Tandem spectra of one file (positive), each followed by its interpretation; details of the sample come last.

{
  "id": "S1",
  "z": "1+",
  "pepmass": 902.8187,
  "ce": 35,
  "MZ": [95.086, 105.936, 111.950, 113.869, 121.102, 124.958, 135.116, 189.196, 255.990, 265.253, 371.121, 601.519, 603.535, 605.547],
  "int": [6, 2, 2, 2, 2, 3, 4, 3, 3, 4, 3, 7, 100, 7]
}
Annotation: Level 3: TG 54:3 | C57H104O6 | [M+NH4]+. Elutes at 13.4 min.
Peaks: 603.535: C39H71O4+; 601.519: C39H69O4+; 95.086: C7H11+

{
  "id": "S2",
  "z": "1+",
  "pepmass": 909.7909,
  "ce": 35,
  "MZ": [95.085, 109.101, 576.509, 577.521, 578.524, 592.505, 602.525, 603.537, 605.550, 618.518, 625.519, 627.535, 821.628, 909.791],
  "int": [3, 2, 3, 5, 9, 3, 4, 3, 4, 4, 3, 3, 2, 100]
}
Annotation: Tentative composition C57H106NaO6+. Elutes at 13.4 min.
Peaks: 909.791: C57H106NaO6+ precursor; 625.519: C39H70NaO4+; 603.537: C39H71O4+; 577.521: C37H69O4+; 109.101: C8H13+; 95.085: C7H11+

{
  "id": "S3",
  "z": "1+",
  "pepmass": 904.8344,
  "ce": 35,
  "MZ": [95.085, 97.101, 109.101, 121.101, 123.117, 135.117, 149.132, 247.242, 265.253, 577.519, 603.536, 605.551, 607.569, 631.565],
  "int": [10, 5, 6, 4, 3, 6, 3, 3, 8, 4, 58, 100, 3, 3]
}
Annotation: Level 3: TG 54:2 | C57H106O6 | [M+NH4]+. Elutes at 13.4 min.
Peaks: 605.551: C39H73O4+; 603.536: C39H71O4+; 265.253: C18H33O+; 109.101: C8H13+; 97.101: C7H13+; 95.085: C7H11+

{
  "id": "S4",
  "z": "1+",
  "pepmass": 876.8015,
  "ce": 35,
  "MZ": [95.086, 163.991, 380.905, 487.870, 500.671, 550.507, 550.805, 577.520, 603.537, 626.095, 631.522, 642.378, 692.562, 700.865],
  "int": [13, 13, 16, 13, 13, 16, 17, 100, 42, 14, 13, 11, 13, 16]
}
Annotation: triacylglycerol; TG 52:2; C55H102O6; [M+NH4]+. Elutes at 13.4 min.
Peaks: 603.537: C39H71O4+; 577.520: C37H69O4+; 95.086: C7H11+

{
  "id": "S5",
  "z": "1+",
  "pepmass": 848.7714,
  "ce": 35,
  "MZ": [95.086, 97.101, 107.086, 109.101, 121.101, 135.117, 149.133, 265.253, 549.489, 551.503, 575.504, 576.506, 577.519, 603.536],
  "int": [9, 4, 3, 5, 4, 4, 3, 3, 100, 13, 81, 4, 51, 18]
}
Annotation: Lipid: TG 50:2 (C53H98O6, [M+NH4]+). Elutes at 13.4 min.
Peaks: 603.536: C39H71O4+; 577.519: C37H69O4+; 575.504: C37H67O4+; 551.503: C35H67O4+; 549.489: C35H65O4+; 109.101: C8H13+; 95.086: C7H11+

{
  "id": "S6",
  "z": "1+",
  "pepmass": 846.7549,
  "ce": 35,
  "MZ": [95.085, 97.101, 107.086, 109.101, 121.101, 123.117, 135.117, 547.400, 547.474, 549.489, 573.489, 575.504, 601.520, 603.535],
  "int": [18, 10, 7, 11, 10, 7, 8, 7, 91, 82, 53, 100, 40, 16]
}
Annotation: Lipid: TG 50:3 (C53H96O6, [M+NH4]+). Elutes at 13.4 min.
Peaks: 603.535: C39H71O4+; 601.520: C39H69O4+; 575.504: C37H67O4+; 573.489: C37H65O4+; 549.489: C35H65O4+; 547.474: C35H63O4+; 123.117: C9H15+; 109.101: C8H13+; 107.086: C8H11+; 97.101: C7H13+; 95.085: C7H11+

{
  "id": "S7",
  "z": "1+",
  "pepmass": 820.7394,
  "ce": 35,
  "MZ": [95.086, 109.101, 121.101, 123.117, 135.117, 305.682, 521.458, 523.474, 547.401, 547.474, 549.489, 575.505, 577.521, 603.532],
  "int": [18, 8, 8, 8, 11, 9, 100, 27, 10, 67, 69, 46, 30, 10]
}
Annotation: triacylglycerol; TG 48:2; C51H94O6; [M+NH4]+. Elutes at 13.4 min.
Peaks: 577.521: C37H69O4+; 575.505: C37H67O4+; 549.489: C35H65O4+; 547.474: C35H63O4+; 523.474: C33H63O4+; 521.458: C33H61O4+; 123.117: C9H15+; 109.101: C8H13+; 95.086: C7H11+

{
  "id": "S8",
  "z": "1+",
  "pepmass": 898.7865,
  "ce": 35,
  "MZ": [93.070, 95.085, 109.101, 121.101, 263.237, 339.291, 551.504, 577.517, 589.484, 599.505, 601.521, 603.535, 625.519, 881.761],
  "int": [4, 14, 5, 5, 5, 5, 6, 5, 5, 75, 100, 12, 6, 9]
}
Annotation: Ion C57H104NO6+, likely [M+NH4]+ of C57H100O6; structure open. Class: Glycerolipids. Elutes at 13.5 min.
Peaks: 881.761: C57H101O6+ (loss of NH3); 625.519: C41H69O4+; 603.535: C39H71O4+; 601.521: C39H69O4+; 599.505: C39H67O4+; 589.484: C37H65O5+; 577.517: C37H69O4+; 551.504: C35H67O4+; 339.291: C21H39O3+; 263.237: C18H31O+; 109.101: C8H13+; 95.085: C7H11+; 93.070: C7H9+

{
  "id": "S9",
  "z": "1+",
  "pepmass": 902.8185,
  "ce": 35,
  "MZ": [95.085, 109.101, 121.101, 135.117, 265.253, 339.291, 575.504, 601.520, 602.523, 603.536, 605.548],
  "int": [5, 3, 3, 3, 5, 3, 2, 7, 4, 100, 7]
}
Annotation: triacylglycerol; TG 54:3; C57H104O6; [M+NH4]+. Elutes at 13.5 min.
Peaks: 605.548: C39H73O4+; 603.536: C39H71O4+; 601.520: C39H69O4+; 265.253: C18H33O+; 95.085: C7H11+

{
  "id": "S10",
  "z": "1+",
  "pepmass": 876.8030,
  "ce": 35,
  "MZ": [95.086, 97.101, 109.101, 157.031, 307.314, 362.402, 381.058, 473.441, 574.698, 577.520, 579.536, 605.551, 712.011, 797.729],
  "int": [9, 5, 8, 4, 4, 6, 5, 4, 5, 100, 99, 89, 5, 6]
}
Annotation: Ion C55H106NO6+, likely [M+NH4]+ of C55H102O6; structure open. Class: Glycerolipids. Elutes at 13.5 min.
Peaks: 605.551: C39H73O4+; 579.536: C37H71O4+; 577.520: C37H69O4+; 109.101: C8H13+; 97.101: C7H13+; 95.086: C7H11+

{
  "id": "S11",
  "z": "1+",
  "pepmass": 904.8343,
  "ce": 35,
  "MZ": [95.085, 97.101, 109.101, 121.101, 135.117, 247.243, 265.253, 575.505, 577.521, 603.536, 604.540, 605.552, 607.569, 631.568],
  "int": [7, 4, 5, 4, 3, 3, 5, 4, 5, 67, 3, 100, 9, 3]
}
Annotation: [M+NH4]+ of TG 54:2, C57H106O6 (rule-based lipid annotation). Elutes at 13.5 min.
Peaks: 607.569: C39H75O4+; 605.552: C39H73O4+; 603.536: C39H71O4+; 577.521: C37H69O4+; 575.505: C37H67O4+; 265.253: C18H33O+; 109.101: C8H13+; 97.101: C7H13+; 95.085: C7H11+

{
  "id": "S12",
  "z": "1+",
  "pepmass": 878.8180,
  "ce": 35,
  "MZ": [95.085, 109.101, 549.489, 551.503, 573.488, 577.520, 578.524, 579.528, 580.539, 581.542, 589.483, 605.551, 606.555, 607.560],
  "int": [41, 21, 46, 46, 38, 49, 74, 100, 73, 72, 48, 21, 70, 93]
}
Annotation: Lipid: TG 52:1 (C55H104O6, [M+NH4]+). Elutes at 13.5 min.
Peaks: 605.551: C39H73O4+; 577.520: C37H69O4+; 551.503: C35H67O4+; 549.489: C35H65O4+; 109.101: C8H13+; 95.085: C7H11+

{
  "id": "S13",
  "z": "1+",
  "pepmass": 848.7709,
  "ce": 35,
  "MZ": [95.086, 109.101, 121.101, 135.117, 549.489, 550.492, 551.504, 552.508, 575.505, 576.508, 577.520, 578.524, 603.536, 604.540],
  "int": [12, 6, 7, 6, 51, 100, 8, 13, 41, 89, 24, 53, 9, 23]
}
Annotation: triacylglycerol; TG 50:2; C53H98O6; [M+NH4]+. Elutes at 13.5 min.
Peaks: 603.536: C39H71O4+; 577.520: C37H69O4+; 575.505: C37H67O4+; 551.504: C35H67O4+; 549.489: C35H65O4+; 109.101: C8H13+; 95.086: C7H11+

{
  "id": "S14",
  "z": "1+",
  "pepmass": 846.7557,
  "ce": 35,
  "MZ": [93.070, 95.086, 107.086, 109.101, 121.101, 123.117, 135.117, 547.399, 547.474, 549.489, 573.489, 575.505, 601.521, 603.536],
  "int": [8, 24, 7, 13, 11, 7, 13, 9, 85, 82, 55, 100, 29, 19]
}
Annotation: triacylglycerol; TG 50:3; C53H96O6; [M+NH4]+. Elutes at 13.5 min.
Peaks: 603.536: C39H71O4+; 601.521: C39H69O4+; 575.505: C37H67O4+; 573.489: C37H65O4+; 549.489: C35H65O4+; 547.474: C35H63O4+; 123.117: C9H15+; 109.101: C8H13+; 107.086: C8H11+; 95.086: C7H11+; 93.070: C7H9+

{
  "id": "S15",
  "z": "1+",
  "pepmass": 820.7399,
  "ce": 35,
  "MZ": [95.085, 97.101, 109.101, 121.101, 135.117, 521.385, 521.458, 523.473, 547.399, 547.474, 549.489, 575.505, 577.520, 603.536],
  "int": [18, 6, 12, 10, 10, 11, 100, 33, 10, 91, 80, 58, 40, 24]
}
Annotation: [M+NH4]+ of TG 48:2, C51H94O6 (rule-based lipid annotation). Elutes at 13.5 min.
Peaks: 603.536: C39H71O4+; 577.520: C37H69O4+; 575.505: C37H67O4+; 549.489: C35H65O4+; 547.474: C35H63O4+; 523.473: C33H63O4+; 521.458: C33H61O4+; 109.101: C8H13+; 97.101: C7H13+; 95.085: C7H11+

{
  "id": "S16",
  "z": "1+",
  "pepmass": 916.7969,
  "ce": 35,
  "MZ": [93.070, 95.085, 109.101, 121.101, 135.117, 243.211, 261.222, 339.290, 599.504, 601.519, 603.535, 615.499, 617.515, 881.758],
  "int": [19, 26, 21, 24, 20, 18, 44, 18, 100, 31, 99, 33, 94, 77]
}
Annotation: Ion C57H106NO7+, likely [M+NH4]+ of C57H102O7; structure open. Class: Glycerolipids. Elutes at 13.5 min.
Peaks: 881.758: C57H101O6+ (loss of H2O + NH3); 617.515: C39H69O5+; 615.499: C39H67O5+; 603.535: C39H71O4+; 601.519: C39H69O4+; 599.504: C39H67O4+; 339.290: C21H39O3+; 261.222: C18H29O+; 243.211: C18H27+; 109.101: C8H13+; 95.085: C7H11+; 93.070: C7H9+

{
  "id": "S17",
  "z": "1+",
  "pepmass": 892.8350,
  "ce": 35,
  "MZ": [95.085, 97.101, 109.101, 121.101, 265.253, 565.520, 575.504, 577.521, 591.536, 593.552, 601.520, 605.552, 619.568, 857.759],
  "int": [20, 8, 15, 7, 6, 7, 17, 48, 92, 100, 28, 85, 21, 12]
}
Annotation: Level 3: TG 53:1 | C56H106O6 | [M+NH4]+. Elutes at 13.5 min.
Peaks: 619.568: C40H75O4+; 605.552: C39H73O4+; 593.552: C38H73O4+; 591.536: C38H71O4+; 577.521: C37H69O4+; 565.520: C36H69O4+; 265.253: C18H33O+; 109.101: C8H13+; 97.101: C7H13+; 95.085: C7H11+

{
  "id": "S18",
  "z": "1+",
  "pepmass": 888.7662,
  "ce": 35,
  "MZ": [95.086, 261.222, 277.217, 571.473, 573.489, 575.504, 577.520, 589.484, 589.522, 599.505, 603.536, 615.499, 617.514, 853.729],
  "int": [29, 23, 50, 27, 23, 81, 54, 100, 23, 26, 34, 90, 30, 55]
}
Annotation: Ion C55H102NO7+, likely [M+NH4]+ of C55H98O7; structure open. Elutes at 13.5 min.
Peaks: 853.729: C55H97O6+ (loss of H2O + NH3); 617.514: C39H69O5+; 615.499: C39H67O5+; 603.536: C39H71O4+; 599.505: C39H67O4+; 589.484: C37H65O5+; 577.520: C37H69O4+; 575.504: C37H67O4+; 573.489: C37H65O4+; 571.473: C37H63O4+; 277.217: C18H29O2+; 261.222: C18H29O+; 95.086: C7H11+

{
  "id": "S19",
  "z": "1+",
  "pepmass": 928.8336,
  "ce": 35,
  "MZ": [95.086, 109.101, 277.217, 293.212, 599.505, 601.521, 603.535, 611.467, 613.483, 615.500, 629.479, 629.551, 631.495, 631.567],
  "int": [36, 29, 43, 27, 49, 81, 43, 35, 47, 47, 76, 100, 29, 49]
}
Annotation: Ion C59H110NO6+, likely [M+NH4]+ of C59H106O6; structure open. Class: Glycerolipids. Elutes at 13.5 min.
Peaks: 631.567: C41H75O4+; 631.495: C39H67O6+; 629.551: C41H73O4+; 615.500: C39H67O5+; 603.535: C39H71O4+; 601.521: C39H69O4+; 599.505: C39H67O4+; 293.212: C18H29O3+; 277.217: C18H29O2+; 109.101: C8H13+; 95.086: C7H11+

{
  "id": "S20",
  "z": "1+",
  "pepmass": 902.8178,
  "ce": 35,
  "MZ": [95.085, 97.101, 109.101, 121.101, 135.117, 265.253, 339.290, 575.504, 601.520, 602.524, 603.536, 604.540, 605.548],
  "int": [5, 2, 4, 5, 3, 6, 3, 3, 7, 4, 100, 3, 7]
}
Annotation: Lipid: TG 54:3 (C57H104O6, [M+NH4]+). Elutes at 13.5 min.
Peaks: 603.536: C39H71O4+; 601.520: C39H69O4+; 265.253: C18H33O+; 95.085: C7H11+

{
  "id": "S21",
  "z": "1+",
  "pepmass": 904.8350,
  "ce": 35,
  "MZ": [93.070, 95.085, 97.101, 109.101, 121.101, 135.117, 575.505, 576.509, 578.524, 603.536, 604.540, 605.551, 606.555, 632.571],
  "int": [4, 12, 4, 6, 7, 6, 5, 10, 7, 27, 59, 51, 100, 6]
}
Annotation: triacylglycerol; TG 54:2; C57H106O6; [M+NH4]+. Elutes at 13.5 min.
Peaks: 605.551: C39H73O4+; 603.536: C39H71O4+; 575.505: C37H67O4+; 109.101: C8H13+; 97.101: C7H13+; 95.085: C7H11+; 93.070: C7H9+

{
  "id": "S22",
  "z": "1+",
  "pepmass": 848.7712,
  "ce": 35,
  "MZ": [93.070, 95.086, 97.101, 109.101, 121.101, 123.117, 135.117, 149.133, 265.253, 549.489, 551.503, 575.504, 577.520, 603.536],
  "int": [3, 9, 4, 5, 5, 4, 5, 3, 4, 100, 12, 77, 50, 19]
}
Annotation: Level 3: TG 50:2 | C53H98O6 | [M+NH4]+. Elutes at 13.5 min.
Peaks: 603.536: C39H71O4+; 577.520: C37H69O4+; 575.504: C37H67O4+; 551.503: C35H67O4+; 549.489: C35H65O4+; 265.253: C18H33O+; 123.117: C9H15+; 109.101: C8H13+; 95.086: C7H11+

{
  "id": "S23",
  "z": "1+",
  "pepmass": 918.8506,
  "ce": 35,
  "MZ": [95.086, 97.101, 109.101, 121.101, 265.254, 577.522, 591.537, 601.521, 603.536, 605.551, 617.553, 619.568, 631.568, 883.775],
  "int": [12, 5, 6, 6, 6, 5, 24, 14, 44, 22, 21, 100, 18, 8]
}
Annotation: Tentative composition C58H112NO6+. Elutes at 13.5 min.
Peaks: 631.568: C41H75O4+; 619.568: C40H75O4+; 617.553: C40H73O4+; 605.551: C39H73O4+; 603.536: C39H71O4+; 591.537: C38H71O4+; 265.254: C18H33O+; 109.101: C8H13+; 97.101: C7H13+; 95.086: C7H11+

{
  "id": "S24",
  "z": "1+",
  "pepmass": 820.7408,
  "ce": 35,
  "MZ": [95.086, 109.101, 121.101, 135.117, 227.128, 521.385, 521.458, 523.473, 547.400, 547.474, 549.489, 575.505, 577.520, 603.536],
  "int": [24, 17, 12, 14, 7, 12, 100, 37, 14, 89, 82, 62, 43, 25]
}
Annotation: Lipid: TG 48:2 (C51H94O6, [M+NH4]+). Elutes at 13.6 min.
Peaks: 603.536: C39H71O4+; 577.520: C37H69O4+; 575.505: C37H67O4+; 549.489: C35H65O4+; 547.474: C35H63O4+; 523.473: C33H63O4+; 521.458: C33H61O4+; 227.128: C12H19O4+; 109.101: C8H13+; 95.086: C7H11+

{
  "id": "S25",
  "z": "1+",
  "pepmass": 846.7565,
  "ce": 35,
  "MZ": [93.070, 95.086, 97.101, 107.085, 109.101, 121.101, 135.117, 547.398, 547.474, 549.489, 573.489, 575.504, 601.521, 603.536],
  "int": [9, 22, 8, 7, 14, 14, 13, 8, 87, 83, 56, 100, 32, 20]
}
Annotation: Level 3: TG 50:3 | C53H96O6 | [M+NH4]+. Elutes at 13.6 min.
Peaks: 603.536: C39H71O4+; 601.521: C39H69O4+; 575.504: C37H67O4+; 573.489: C37H65O4+; 549.489: C35H65O4+; 547.474: C35H63O4+; 109.101: C8H13+; 107.085: C8H11+; 97.101: C7H13+; 95.086: C7H11+; 93.070: C7H9+

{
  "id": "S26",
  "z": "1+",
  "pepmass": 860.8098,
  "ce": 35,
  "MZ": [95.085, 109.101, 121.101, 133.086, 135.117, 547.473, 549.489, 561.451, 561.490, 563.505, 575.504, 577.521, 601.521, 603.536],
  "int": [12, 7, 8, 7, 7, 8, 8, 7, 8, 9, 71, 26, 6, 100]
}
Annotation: Ion C55H106NO5+, likely [M+NH4]+ of C55H102O5; structure open. Class: Glycerolipids. Elutes at 13.6 min.
Peaks: 603.536: C39H71O4+; 577.521: C37H69O4+; 575.504: C37H67O4+; 563.505: C36H67O4+; 561.490: C36H65O4+; 549.489: C35H65O4+; 547.473: C35H63O4+; 109.101: C8H13+; 95.085: C7H11+

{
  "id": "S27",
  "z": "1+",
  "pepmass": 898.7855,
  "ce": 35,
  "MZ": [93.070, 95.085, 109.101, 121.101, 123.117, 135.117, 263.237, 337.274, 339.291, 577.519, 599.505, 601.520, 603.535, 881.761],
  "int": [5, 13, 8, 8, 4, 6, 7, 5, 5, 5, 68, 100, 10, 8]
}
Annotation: Ion C57H104NO6+, likely [M+NH4]+ of C57H100O6; structure open. Class: Glycerolipids. Elutes at 13.6 min.
Peaks: 881.761: C57H101O6+ (loss of NH3); 603.535: C39H71O4+; 601.520: C39H69O4+; 599.505: C39H67O4+; 577.519: C37H69O4+; 339.291: C21H39O3+; 337.274: C21H37O3+; 263.237: C18H31O+; 123.117: C9H15+; 109.101: C8H13+; 95.085: C7H11+; 93.070: C7H9+

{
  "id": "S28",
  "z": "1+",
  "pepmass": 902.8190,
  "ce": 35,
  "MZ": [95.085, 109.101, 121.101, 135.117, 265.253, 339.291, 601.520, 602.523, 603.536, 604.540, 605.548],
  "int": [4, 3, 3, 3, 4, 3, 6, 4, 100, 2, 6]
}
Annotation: Level 3: TG 54:3 | C57H104O6 | [M+NH4]+. Elutes at 13.6 min.
Peaks: 605.548: C39H73O4+; 603.536: C39H71O4+; 601.520: C39H69O4+; 265.253: C18H33O+; 95.085: C7H11+

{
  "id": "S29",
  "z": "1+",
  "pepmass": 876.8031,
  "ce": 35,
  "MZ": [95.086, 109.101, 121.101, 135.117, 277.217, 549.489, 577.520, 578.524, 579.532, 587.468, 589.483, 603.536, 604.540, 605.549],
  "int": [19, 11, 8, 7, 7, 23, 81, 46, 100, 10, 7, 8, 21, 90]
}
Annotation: triacylglycerol; TG 52:2; C55H102O6; [M+NH4]+. Elutes at 13.6 min.
Peaks: 605.549: C39H73O4+; 603.536: C39H71O4+; 577.520: C37H69O4+; 549.489: C35H65O4+; 277.217: C18H29O2+; 109.101: C8H13+; 95.086: C7H11+

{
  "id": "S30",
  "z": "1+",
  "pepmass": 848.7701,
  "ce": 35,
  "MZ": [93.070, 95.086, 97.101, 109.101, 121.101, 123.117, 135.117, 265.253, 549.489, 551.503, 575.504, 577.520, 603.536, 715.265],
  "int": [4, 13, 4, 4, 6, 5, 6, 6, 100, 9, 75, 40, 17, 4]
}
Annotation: [M+NH4]+ of TG 50:2, C53H98O6 (rule-based lipid annotation). Elutes at 13.6 min.
Peaks: 603.536: C39H71O4+; 577.520: C37H69O4+; 575.504: C37H67O4+; 551.503: C35H67O4+; 549.489: C35H65O4+; 265.253: C18H33O+; 123.117: C9H15+; 109.101: C8H13+; 95.086: C7H11+; 93.070: C7H9+

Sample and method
Organism or sample type: Homo sapiens
Instrument: Obitrap ID-X Tribrid
Clinical group: deceased body donor
Method: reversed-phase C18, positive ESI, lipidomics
Decomposition stage: Fresh
Material: tibial bone
Time: 2-10 days (fresh, pre-placement)
Title: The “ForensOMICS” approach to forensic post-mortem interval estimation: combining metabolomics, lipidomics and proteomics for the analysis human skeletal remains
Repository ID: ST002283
